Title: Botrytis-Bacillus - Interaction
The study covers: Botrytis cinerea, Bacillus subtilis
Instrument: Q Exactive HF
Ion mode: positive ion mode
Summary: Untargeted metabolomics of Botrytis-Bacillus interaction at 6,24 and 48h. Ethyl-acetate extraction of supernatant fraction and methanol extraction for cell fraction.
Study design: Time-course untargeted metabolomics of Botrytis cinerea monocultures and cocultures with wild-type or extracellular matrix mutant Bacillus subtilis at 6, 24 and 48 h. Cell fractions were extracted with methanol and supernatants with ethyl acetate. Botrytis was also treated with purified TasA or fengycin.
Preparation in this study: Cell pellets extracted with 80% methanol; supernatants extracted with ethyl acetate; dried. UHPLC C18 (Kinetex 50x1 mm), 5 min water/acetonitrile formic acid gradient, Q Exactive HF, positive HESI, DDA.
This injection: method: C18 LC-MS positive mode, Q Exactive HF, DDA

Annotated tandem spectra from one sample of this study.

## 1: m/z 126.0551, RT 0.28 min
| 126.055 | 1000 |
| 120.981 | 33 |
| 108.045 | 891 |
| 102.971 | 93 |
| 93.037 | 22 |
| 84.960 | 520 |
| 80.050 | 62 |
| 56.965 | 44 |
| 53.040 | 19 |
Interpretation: Peaks explained: 108.045 C6H6NO+, 80.050 C5H6N+. Ion C6H8NO2+, likely [M+H]+ of C6H7NO2; structure open. Estimated probability 0.97.
Possible structures for C6H7NO2 [M+H]+ (probability): 4-Aminocatechol, Nc1ccc(O)c(O)c1 (0.13) | something else (0.87)

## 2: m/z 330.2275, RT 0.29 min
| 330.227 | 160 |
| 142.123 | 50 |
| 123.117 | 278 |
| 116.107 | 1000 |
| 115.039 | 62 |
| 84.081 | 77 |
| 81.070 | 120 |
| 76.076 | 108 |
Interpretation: Ion C17H32NO5+, likely [M+H]+ of C17H31NO5; structure open. Likely class: Fatty Acyls. Estimated probability 0.97.
Possible structures for C17H31NO5 [M+H]+ (probability): COCCN1C(C)(C)CC(OC(=O)CCCC(=O)O)CC1(C)C (in silico) (0.09) | COCCN1C(C)(C)CC(OC(=O)CCC(=O)OC)CC1(C)C (in silico) (0.06) | something else (0.85)

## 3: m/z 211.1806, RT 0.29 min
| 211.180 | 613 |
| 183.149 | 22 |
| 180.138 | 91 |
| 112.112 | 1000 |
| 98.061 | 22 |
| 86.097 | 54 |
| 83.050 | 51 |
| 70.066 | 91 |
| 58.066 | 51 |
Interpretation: Fragment formulas: 180.138 C11H18NO+, 112.112 C7H14N+, 70.066 C4H8N+. Ion formula C12H23N2O+; adduct and structure open. Estimated probability 0.99.

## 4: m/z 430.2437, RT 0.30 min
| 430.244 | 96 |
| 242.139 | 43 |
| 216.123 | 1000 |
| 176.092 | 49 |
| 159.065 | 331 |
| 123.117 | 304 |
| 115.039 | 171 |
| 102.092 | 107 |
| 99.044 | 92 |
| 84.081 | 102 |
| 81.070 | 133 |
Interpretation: Ion formula C21H36NO8+; adduct and structure open. Likely class: Carboxylic acids and derivatives. Estimated probability 0.99.

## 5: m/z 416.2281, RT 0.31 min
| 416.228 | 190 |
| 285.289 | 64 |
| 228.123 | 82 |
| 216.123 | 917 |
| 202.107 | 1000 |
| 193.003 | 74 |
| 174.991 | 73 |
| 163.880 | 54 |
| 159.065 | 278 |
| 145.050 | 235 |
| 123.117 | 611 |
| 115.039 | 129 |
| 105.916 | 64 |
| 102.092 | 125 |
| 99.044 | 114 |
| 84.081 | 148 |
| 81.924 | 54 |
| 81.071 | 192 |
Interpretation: Fragment formulas: 216.123 C10H18NO4+, 202.107 C9H16NO4+. Ion C20H34NO8+, likely [M+H]+ of C20H33NO8; structure open. Estimated probability 0.93.

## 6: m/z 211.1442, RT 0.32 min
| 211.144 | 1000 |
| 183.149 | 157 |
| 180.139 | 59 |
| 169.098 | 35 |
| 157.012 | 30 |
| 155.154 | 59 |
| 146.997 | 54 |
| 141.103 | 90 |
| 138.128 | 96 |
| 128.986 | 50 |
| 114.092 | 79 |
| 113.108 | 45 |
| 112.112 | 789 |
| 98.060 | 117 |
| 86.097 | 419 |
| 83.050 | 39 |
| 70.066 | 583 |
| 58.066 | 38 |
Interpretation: Ion C11H19N2O2+, likely [M+H]+ of C11H18N2O2; structure open. Estimated probability 1.00.
Possible structures for C11H18N2O2 [M+H]+ (probability): Cyclo(proline-leucine), CC(C)CC1NC(=O)C2CCCN2C1=O (0.21) | 3-cyclopropyl-6-(2-methylpropyl)piperazine-2,5-dione, CC(C)CC1NC(=O)C(C2CC2)NC1=O (0.03) | something else (0.76)

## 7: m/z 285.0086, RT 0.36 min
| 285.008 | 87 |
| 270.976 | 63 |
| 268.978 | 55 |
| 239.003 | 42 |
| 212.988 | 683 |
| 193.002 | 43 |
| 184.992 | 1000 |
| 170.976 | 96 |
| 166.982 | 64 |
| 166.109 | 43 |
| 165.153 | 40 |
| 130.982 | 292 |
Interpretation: No confident match or formula.

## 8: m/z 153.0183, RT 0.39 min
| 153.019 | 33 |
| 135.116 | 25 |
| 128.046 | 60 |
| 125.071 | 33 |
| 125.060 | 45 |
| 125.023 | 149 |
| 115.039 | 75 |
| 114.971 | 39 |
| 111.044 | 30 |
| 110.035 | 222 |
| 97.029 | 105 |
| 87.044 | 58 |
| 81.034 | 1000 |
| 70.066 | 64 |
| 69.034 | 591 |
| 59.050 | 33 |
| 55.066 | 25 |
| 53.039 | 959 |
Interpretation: Peaks explained: 125.023 C6H5O3+, 97.029 C5H5O2+, 81.034 C5H5O+, 69.034 C4H5O+, 53.039 C4H5+. Ion formula C7H5O4+; adduct and structure open. Estimated probability 0.99.

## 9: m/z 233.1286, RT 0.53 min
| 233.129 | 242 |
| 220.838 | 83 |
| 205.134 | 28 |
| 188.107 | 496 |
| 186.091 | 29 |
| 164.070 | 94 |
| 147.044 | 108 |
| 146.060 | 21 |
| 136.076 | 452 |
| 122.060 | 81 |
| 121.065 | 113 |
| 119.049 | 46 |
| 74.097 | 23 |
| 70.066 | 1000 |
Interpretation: Peaks explained: 188.107 C12H14NO+, 136.076 C8H10NO+, 70.066 C4H8N+. Ion formula C13H17N2O2+; adduct and structure open. Estimated probability 1.00.

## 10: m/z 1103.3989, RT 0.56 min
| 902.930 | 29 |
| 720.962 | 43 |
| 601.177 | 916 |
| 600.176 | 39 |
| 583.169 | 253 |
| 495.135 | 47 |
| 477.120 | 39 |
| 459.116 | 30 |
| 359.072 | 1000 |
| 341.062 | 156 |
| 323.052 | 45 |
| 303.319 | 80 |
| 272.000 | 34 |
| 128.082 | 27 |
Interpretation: No annotation.

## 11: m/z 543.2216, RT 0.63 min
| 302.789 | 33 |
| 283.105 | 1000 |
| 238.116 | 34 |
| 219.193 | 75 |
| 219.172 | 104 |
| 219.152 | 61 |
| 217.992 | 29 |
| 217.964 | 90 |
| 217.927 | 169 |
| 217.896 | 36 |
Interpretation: Ion formula C28H32N4NaO6+; adduct and structure open. This ion alone may not settle the call. Estimated probability 0.98.

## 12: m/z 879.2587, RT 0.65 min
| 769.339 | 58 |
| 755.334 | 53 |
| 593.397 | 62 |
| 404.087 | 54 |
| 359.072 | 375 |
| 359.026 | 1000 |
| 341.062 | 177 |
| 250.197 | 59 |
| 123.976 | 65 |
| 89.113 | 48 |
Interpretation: Unknown.

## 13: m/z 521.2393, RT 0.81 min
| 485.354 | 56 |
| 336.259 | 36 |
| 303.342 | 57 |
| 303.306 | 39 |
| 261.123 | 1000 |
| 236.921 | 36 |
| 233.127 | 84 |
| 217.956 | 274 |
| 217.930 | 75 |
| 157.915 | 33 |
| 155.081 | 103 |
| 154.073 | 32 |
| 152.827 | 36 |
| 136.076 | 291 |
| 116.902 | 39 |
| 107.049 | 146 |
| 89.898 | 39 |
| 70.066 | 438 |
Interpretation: Peaks explained: 261.123 C14H17N2O3+, 155.081 C7H11N2O2+, 136.076 C8H10NO+, 107.049 C7H7O+, 70.066 C4H8N+. Ion formula C28H33N4O6+; adduct and structure open. Likely class: Carboxylic acids and derivatives. Estimated probability 1.00.

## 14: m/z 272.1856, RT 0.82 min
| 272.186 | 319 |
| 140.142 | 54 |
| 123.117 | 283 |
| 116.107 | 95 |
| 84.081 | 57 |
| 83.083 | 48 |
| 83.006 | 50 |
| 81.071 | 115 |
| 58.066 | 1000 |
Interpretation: Peaks explained: 123.117 C9H15+, 81.071 C6H9+, 58.066 C3H8N+. Ion C14H26NO4+, likely [M+H]+ of C14H25NO4; structure open. Likely class: Fatty Acyls. Estimated probability 0.97.
Possible structures for C14H25NO4 [M+H]+ (probability): COC(=O)CCC(=O)OC1CC(C)(C)NC(C)(C)C1 (0.25) | CC1(C)CC(OC(=O)CCCC(=O)O)CC(C)(C)N1 (0.23) | CC(CC(=O)OC1CC(C)(C)NC(C)(C)C1)C(=O)O (0.04) | something else (0.48)

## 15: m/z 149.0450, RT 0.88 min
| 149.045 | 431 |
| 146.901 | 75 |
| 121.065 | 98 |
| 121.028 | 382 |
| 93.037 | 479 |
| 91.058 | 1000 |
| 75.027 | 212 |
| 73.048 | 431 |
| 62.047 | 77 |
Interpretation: Not annotated.

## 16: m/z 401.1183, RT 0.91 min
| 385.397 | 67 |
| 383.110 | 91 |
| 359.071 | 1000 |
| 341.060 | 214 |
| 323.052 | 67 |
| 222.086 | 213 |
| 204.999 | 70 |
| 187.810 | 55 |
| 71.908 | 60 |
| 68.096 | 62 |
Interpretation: Unassigned.

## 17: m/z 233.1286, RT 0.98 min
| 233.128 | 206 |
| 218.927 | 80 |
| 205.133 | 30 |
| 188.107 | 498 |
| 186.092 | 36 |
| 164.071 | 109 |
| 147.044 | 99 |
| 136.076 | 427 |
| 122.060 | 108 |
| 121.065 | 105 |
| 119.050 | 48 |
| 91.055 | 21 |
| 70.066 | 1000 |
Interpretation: Fragments: 188.107 C12H14NO+, 70.066 C4H8N+. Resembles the [M+H]+ spectrum of tyrosyl-proline (NC(Cc1ccc(O)cc1)C(=O)N1CCCC1C(=O)O, m/z 279.1339); the precursor differs by -CH2O2. (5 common, 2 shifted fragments) So [M+H]+ of C13H16N2O2. The formula is firmer than the structure.

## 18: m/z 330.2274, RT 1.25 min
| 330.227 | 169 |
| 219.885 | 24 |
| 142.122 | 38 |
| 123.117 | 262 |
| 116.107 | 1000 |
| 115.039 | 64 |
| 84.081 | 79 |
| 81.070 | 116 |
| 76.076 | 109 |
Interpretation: Ion C17H32NO5+, likely [M+H]+ of C17H31NO5; structure open. Likely class: Fatty Acyls. Estimated probability 0.97.
Possible structures for C17H31NO5 [M+H]+ (probability): COCCN1C(C)(C)CC(OC(=O)CCCC(=O)O)CC1(C)C (in silico) (0.09) | COCCN1C(C)(C)CC(OC(=O)CCC(=O)OC)CC1(C)C (in silico) (0.06) | something else (0.85)

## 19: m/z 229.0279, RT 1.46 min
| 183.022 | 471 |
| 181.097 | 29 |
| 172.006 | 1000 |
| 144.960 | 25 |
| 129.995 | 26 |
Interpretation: Ion C8H9N2O4S+, likely [M+H]+ of C8H8N2O4S; structure open. Likely class: Carboxylic acids and derivatives. Estimated probability 0.93.
Possible structures for C8H8N2O4S [M+H]+ (probability): CC(=O)c1nc(C(=O)NCC(=O)O)cs1 (in silico) (0.23) | something else (0.77)

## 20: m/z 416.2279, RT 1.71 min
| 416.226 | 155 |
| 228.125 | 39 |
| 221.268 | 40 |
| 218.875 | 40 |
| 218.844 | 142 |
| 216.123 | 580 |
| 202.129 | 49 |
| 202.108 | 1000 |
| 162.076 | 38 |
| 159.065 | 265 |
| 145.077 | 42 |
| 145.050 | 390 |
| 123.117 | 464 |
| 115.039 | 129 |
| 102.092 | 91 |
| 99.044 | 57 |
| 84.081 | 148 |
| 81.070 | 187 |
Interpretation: Main product ions: 216.123 C10H18NO4+, 202.108 C9H16NO4+. Ion C20H34NO8+, likely [M+H]+ of C20H33NO8; structure open. Estimated probability 0.93.

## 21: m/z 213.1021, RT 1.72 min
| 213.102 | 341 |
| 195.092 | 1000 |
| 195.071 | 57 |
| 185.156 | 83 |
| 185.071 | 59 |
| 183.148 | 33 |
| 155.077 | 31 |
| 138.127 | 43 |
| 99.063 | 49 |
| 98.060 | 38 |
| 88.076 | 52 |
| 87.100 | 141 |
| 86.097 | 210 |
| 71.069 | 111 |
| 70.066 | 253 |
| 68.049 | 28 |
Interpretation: Fragment formulas: 195.092 C13H11N2+, 70.066 C4H8N+. Ion C13H13N2O+, likely [M+H]+ of C13H12N2O; structure open. Estimated probability 0.96.
Possible structures for C13H12N2O [M+H]+ (probability): Cordysinin C, CC(O)c1nccc2c1[nH]c1ccccc12 (0.16) | 2-(9H-beta-Carbolin-1-yl)ethanol, OCCc1nccc2c1[nH]c1ccccc12 (0.05) | 1-(9H-pyrido[3,4-b]indol-3-yl)ethanol, CC(O)c1cc2c(cn1)[nH]c1ccccc12 (0.03) | something else (0.76)

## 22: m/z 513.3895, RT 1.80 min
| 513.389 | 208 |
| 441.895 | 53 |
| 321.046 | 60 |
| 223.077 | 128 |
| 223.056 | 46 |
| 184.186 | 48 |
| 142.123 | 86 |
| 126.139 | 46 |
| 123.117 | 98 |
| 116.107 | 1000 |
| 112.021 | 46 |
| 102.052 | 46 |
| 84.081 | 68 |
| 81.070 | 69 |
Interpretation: Main product ions: 123.117 C9H15+, 116.107 C6H14NO+. Ion C28H53N2O6+, likely [M+H]+ of C28H52N2O6; structure open. Estimated probability 0.95.
Possible structures for C28H52N2O6 [M+H]+ (probability): CCCON1C(C)(C)CC(OC(=O)CCC(=O)OC2CC(C)(C)N(OCCC)C(C)(C)C2)CC1(C)C (0.12) | CC(C)ON1C(C)(C)CC(OC(=O)CCC(=O)OC2CC(C)(C)N(OC(C)C)C(C)(C)C2)CC1(C)C (0.11) | COCCN1C(C)(C)CC(OC(=O)CCC(=O)OC2CC(C)(C)N(CCOC)C(C)(C)C2)CC1(C)C (in silico) (0.07) | something else (0.70)

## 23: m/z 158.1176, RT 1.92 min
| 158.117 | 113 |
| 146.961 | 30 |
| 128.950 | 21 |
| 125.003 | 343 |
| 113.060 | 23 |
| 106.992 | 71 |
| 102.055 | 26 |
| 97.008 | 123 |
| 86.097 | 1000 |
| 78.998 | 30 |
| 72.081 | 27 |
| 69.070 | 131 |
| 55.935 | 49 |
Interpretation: Ion formula C8H16NO2+; adduct and structure open. May be an in-source fragment. Estimated probability 0.98.

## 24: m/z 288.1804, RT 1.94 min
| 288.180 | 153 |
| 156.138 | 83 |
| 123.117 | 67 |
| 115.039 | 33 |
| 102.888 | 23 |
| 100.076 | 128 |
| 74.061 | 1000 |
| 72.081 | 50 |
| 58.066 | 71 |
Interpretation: Ion C14H26NO5+, likely [M+H]+ of C14H25NO5; structure open. Estimated probability 0.99.
Possible structures for C14H25NO5 [M+H]+ (probability): COC(=O)CCC(=O)OC1CC(C)(C)N(O)C(C)(C)C1 (0.16) | CC1(C)CC(OC(=O)CCCC(=O)O)CC(C)(C)N1O (in silico) (0.11) | CC(CC(=O)O)C(=O)OC1CC(C)(C)N(O)C(C)(C)C1 (0.04) | something else (0.69)

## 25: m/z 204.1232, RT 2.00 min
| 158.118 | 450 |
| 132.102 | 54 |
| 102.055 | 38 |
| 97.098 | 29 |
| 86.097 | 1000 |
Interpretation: Ion formula C9H18NO4+; adduct and structure open. Likely class: Carboxylic acids and derivatives. Estimated probability 1.00.

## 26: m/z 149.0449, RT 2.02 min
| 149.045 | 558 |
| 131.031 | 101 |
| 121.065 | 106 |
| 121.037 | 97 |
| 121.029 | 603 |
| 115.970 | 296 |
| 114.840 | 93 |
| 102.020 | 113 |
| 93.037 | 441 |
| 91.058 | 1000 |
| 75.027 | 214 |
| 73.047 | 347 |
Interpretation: No confident match or formula.

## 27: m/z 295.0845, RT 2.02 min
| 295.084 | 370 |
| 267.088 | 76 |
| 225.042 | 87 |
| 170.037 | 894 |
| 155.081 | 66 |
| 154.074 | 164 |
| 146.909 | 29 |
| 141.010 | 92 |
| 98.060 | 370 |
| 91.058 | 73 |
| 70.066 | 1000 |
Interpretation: Ion C14H16ClN2O3+, likely [M+H]+ of C14H15ClN2O3; structure open. Likely class: Carboxylic acids and derivatives. Estimated probability 0.98.
Possible structures for C14H15ClN2O3 [M+H]+ (probability): Cyclo(Pro-3-chloro-Tyr), O=C1NC(Cc2ccc(O)c(Cl)c2)C(=O)N2CCCC12 (0.49) | something else (0.51)

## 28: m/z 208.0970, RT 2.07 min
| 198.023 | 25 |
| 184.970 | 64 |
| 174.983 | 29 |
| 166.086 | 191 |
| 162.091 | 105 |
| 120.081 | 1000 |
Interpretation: Best structure, with high confidence: N-acetylphenylalanine, CC(=O)NC(Cc1ccccc1)C(=O)O (C11H13NO3, [M+H]+). Likely class: Carboxylic acids and derivatives. Estimated probability 0.91.
Possible structures for C11H13NO3 [M+H]+ (probability): N-acetylphenylalanine, CC(=O)NC(Cc1ccccc1)C(=O)O (0.91) | something else (0.09)

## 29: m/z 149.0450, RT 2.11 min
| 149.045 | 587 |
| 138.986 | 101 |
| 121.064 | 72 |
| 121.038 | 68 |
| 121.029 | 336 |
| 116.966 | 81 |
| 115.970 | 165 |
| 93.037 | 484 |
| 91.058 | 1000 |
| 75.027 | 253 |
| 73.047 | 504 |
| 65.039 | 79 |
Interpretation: Unassigned.
